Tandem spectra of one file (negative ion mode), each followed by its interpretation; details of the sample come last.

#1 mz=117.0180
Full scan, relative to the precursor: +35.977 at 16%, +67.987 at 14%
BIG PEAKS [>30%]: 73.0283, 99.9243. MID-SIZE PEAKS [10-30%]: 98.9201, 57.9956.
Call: Ion C4H5O4-, likely [M-H]- of C4H6O4; structure open. Elutes at 12.3 min. Energy setting: 30.
Annotated peaks: 73.0283 C3H5O2- (loss of CO2)
Ranked candidates for C4H6O4 [M-H]-: Methylmalonic acid, CC(C(=O)O)C(=O)O 0.07; Succinic acid, O=C(O)CCC(=O)O 0.05; not listed 0.88

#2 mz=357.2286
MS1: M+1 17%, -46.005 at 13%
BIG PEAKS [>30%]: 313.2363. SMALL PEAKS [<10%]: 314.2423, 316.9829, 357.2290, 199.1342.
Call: Composition C19H33O6-; not identified further. This ion alone may not settle the call. Elutes at 14.8 min. Energy setting: 30.
Annotated peaks: 313.2363 C18H33O4- (loss of CO2); 357.2290 C19H33O6- (precursor)

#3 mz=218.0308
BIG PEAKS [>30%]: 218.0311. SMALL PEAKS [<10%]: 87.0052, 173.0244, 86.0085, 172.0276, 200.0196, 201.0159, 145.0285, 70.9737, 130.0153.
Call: No confident match or formula. Elutes at 12.8 min. Energy setting: 30.

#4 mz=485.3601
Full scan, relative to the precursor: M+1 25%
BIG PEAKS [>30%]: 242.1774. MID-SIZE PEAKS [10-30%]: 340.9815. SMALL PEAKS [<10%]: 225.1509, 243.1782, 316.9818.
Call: Composition C26H49N2O6-; not identified further. Likely class: Fatty Acyls. This ion alone may not settle the call. Elutes at 12.9 min. Energy setting: 30.
Annotated peaks: 242.1774 C16H22N2-•

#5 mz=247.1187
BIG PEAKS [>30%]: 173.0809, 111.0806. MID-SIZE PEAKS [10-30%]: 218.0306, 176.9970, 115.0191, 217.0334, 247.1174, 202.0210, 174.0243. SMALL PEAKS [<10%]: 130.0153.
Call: Composition C11H19O6-; not identified further. Elutes at 8.2 min. Energy setting: 30.
Annotated peaks: 111.0806 C7H11O-; 173.0809 C8H13O4- (loss of C3H6O2); 247.1174 C11H19O6- (precursor)

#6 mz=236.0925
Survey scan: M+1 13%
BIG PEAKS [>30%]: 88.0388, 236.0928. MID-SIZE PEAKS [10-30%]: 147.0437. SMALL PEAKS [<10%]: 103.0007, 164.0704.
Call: C12H15NO4, seen as [M-H]-. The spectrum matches N-lactoyl-phenylalanine, CC(O)C(=O)NC(Cc1ccccc1)C(=O)O (MSI level 2). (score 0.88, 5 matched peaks). Elutes at 8.7 min. Energy setting: 30.
Annotated peaks: 88.0388 C3H6NO2-; 147.0437 C9H7O2- (loss of C3H7NO2); 164.0704 C9H10NO2- (loss of C3H4O2); 236.0928 C12H14NO4- (precursor)

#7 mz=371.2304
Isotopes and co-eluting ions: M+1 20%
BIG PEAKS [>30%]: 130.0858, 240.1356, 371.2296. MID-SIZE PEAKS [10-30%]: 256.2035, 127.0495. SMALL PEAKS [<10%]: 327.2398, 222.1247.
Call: Composition C17H31N4O5-; not identified further. Elutes at 8.7 min. Energy setting: 30.
Annotated peaks: 127.0495 C5H7N2O2-; 130.0858 C6H12NO2-; 240.1356 C14H16N4-•; 371.2296 C17H31N4O5- (precursor)

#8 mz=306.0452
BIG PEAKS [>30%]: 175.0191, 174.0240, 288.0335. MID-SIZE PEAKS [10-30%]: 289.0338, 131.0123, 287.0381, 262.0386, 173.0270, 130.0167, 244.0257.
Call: No confident match or formula. Elutes at 8.6 min. Energy setting: 30.

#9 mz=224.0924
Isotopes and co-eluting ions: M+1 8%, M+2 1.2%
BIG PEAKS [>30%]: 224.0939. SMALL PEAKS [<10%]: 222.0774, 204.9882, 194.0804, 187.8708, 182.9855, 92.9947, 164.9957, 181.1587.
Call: No annotation. Elutes at 13.8 min. Energy setting: 30.

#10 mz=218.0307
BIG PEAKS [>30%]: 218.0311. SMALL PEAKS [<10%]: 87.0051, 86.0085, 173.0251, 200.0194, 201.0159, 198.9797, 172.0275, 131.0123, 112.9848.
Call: Unassigned. Elutes at 8.8 min. Energy setting: 30.

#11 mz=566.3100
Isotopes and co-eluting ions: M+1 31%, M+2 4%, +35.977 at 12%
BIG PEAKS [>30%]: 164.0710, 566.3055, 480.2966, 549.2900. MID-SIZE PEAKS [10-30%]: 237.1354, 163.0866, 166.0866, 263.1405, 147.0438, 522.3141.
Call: Ion C29H40N7O5-, likely [M-H]- of C29H41N7O5; structure open. Elutes at 8.9 min. Energy setting: 30.
Annotated peaks: 147.0438 C9H7O2-; 163.0866 C9H11N2O-; 164.0710 C9H10NO2-; 166.0866 C9H12NO2-; 237.1354 C13H19NO3-•; 263.1405 C17H17N3-•; 522.3141 C28H40N7O3- (loss of CO2); 566.3055 C29H40N7O5- (precursor)
Ranked candidates for C29H41N7O5 [M-H]-: CC(C)C(NC(=O)C(CCCN=C(N)N)NC(=O)C(N)Cc1ccccc1)C(=O)NC(Cc1ccccc1)C(=O)O 0.45; not listed 0.55

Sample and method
Organism: Homo sapiens
Instrument: Agilent 6545 QTOF
Material: breast cancer cells
Strain: MDA-MB-231
Genotype: control (empty vector)
Extract: 80% methanol
Sample: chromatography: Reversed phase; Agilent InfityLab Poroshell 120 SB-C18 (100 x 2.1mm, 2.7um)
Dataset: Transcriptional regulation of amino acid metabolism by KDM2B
